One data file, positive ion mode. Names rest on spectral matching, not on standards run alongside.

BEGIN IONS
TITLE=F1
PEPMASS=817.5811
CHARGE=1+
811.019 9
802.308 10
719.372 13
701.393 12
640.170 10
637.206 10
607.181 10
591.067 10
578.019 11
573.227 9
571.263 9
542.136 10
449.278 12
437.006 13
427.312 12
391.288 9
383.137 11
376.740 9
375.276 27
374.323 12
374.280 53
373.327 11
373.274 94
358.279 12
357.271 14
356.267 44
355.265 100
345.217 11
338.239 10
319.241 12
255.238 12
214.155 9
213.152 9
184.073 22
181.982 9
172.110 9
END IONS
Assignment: The ion is C48H81O10+. Estimated probability 0.97. It comes off at 5.5 min.
Peak assignments: 184.073 C9H12O4+•; 319.241 C24H31+; 355.265 C24H35O2+; 373.274 C24H37O3+; 374.280 C24H38O3+•; 375.276 C20H39O6+

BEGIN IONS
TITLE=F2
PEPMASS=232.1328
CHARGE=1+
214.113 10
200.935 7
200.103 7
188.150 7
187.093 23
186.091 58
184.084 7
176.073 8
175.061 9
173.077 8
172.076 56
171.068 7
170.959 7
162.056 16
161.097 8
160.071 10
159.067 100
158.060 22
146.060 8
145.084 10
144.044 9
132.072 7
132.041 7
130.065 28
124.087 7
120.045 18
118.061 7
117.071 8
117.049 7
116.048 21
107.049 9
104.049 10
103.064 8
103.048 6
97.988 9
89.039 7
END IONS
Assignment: C14H18NO2+; most likely C14H17NO2 as [M+H]+. No structure assigned. Likely class: Quinolines and derivatives. Estimated probability 0.97. It comes off at 4.7 min.
Structure candidates for C14H17NO2 [M+H]+, most likely first: 1-hydroxy-2-pentylquinolin-4-one, CCCCCc1cc(=O)c2ccccc2n1O: 47%; none of these: 53%
Peak assignments: 89.039 C7H5+ loss of C7H13NO2; 104.049 C7H6N+ loss of C7H12O2; 107.049 C7H7O+ loss of C7H11NO; 117.071 C9H9+ loss of C5H9NO2; 120.045 C7H6NO+ loss of C7H12O; 130.065 C9H8N+ loss of C5H10O2; 144.044 C9H6NO+ loss of C5H12O; 146.060 C9H8NO+ loss of C5H10O; 158.060 C10H8NO+ loss of C4H10O; 159.067 C10H9NO+•; 161.097 C11H13O+ loss of C3H5NO; 172.076 C11H10NO+ loss of C3H8O; 186.091 C12H12NO+ loss of C2H6O

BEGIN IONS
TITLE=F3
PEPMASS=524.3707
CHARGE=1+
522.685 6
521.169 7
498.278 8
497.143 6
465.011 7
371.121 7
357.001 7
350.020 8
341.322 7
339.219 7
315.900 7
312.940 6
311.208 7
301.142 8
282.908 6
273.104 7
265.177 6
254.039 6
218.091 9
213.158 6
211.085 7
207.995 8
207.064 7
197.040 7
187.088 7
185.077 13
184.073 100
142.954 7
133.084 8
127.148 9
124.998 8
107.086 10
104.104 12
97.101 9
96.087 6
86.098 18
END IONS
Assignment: The ion is C26H55NO7P+. Likely class: Glycerophospholipids. Estimated probability 0.99. It comes off at 7.4 min.
Peak assignments: 97.101 C7H13+; 107.086 C8H11+; 127.148 C9H19+; 142.954 C4O4P+; 184.073 C5H15NO4P+; 207.064 C11H11O4+; 301.142 C11H26O7P+; 341.322 C25H41+ loss of CH14NO7P

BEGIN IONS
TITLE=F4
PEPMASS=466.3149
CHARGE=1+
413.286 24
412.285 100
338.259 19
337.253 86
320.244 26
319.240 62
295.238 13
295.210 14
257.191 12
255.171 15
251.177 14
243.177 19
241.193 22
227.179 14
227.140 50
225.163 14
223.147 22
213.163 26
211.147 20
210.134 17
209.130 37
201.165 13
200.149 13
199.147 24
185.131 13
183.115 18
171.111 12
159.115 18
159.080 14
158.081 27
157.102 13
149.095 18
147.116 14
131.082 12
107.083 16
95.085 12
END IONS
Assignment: [M+H]+ of C26H43NO6. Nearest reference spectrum glycocholic acid, CC(CCC(O)=NCC(=O)O)C1CCC2C3C(O)CC4CC(O)CCC4(C)C3CC(O)C12C; the fit is partial, so an isomer is as likely. Compound class: Lipids and lipid-like molecules / Steroids and steroid derivatives. It comes off at 5.0 min.
Peak assignments: 95.085 C7H11+; 147.116 C11H15+; 149.095 C10H13O+; 157.102 C12H13+; 158.081 C7H12NO3+; 183.115 C14H15+; 199.147 C15H19+; 201.165 C15H21+; 211.147 C16H19+; 213.163 C16H21+; 223.147 C17H19+; 225.163 C17H21+; 227.179 C17H23+; 241.193 C18H25+; 295.210 C14H31O6+ loss of C12H13N; 319.240 C24H31+ loss of C2H13NO6; 337.253 C24H33O+ loss of C2H11NO5; 412.285 C26H38NO3+ loss of 3 H2O

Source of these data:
Organism or sample type: Pseudomonas aeruginosa
Acquired on: maXis
Study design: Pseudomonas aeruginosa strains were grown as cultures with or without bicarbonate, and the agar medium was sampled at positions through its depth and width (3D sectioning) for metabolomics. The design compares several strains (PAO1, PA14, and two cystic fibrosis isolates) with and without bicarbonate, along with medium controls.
Treatment: no bicarbonate (control)
Strain: PACF09
Dataset: Bicarbonate and Pseudomonas 3D
MassIVE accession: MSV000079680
